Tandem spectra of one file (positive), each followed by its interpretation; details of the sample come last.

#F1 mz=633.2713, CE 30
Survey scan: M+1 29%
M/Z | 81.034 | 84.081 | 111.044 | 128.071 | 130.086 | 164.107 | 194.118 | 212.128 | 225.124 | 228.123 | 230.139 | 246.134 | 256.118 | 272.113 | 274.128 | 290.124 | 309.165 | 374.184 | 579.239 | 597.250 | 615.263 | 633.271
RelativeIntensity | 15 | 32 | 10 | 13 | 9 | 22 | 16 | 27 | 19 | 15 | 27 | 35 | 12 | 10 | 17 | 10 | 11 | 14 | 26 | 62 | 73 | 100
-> C24H45N2O17+; most likely C24H44N2O17 as [M+H]+. No structure assigned. Confidence 0.90. Eluted at 11.7 min.
Fragment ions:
  633.271: precursor
  615.263: C24H43N2O16+ loss of H2O
  597.250: C24H41N2O15+ loss of 2 H2O
  579.239: C24H39N2O14+ loss of 3 H2O
  290.124: C12H20NO7+
  274.128: C12H20NO6+
  272.113: C12H18NO6+
  256.118: C12H18NO5+
  246.134: C11H20NO5+
  230.139: C11H20NO4+
  228.123: C11H18NO4+
  225.124: C11H17N2O3+
  212.128: C11H18NO3+
  194.118: C11H16NO2+
  164.107: C10H14NO+
  130.086: C6H12NO2+
  128.071: C6H10NO2+
  111.044: C6H7O2+
  84.081: C5H10N+
  81.034: C5H5O+

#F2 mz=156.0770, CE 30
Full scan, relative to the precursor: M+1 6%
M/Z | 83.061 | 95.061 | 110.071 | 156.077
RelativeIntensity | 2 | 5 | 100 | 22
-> Best structure, with high confidence: histidine, NC(Cc1c[nH]cn1)C(=O)O (C6H9N3O2, [M+H]+). Class: Carboxylic acids and derivatives. Confidence 0.90. Eluted at 11.7 min.
Fragment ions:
  156.077: precursor
  110.071: C5H8N3+ histidine immonium
  95.061: C5H7N2+ loss of CH3NO2
Ranked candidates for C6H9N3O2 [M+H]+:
  histidine, NC(Cc1c[nH]cn1)C(=O)O: 90%
  none of these: 10%

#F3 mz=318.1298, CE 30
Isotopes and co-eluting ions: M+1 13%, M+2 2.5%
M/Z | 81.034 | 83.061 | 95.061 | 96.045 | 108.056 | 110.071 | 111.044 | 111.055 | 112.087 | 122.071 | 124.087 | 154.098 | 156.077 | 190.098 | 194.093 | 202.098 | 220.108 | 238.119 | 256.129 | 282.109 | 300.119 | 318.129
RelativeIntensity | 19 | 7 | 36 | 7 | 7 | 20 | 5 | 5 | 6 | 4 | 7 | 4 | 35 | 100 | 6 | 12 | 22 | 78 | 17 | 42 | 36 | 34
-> C12H20N3O7+; most likely C12H19N3O7 as [M+H]+. No structure assigned. Class: Carboxylic acids and derivatives. Confidence 0.99. Eluted at 11.7 min.
Fragment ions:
  318.129: precursor
  300.119: C12H18N3O6+ loss of H2O
  282.109: C12H16N3O5+ loss of 2 H2O
  256.129: C11H18N3O4+ loss of CH2O3
  238.119: C11H16N3O3+ loss of CH4O4
  220.108: C11H14N3O2+ loss of CH6O5
  202.098: C11H12N3O+
  194.093: C9H12N3O2+
  190.098: C10H12N3O+
  156.077: C6H10N3O2+
  154.098: C7H12N3O+
  124.087: C6H10N3+
  122.071: C6H8N3+
  112.087: C5H10N3+
  111.055: C5H7N2O+
  111.044: C6H7O2+
  110.071: C5H8N3+
  108.056: C5H6N3+
  96.045: C5H6NO+
  95.061: C5H7N2+
  83.061: C4H7N2+
  81.034: C5H5O+
Ranked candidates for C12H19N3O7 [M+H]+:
  <small>D</small>-Fructose-<small>L</small>-histidine, O=C(O)C(Cc1cnc[nH]1)NCC(=O)C(O)C(O)C(O)CO: 20%
  N-(1-Deoxy-1-fructosyl)histidine, O=C(O)C(Cc1c[nH]cn1)NCC1(O)OC(CO)C(O)C1O: 12%
  O=C(O)C(Cc1cnc[nH]1)NCC1(O)OCC(O)C(O)C1O: 5%
  none of these: 63%

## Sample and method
Acquired on: Thermo Q Exactive HF hybrid Orbitrap
Run type: pooled QC
Sample metadata: material: Feces; chromatography: HILIC; XBridge BEH Amide (100 x 2.1mm,2.5um)
Project: Short-term alterations in dietary amino acids override host genetic susceptibility and reveal mechanisms of Salmonella Typhimurium small intestine colonization
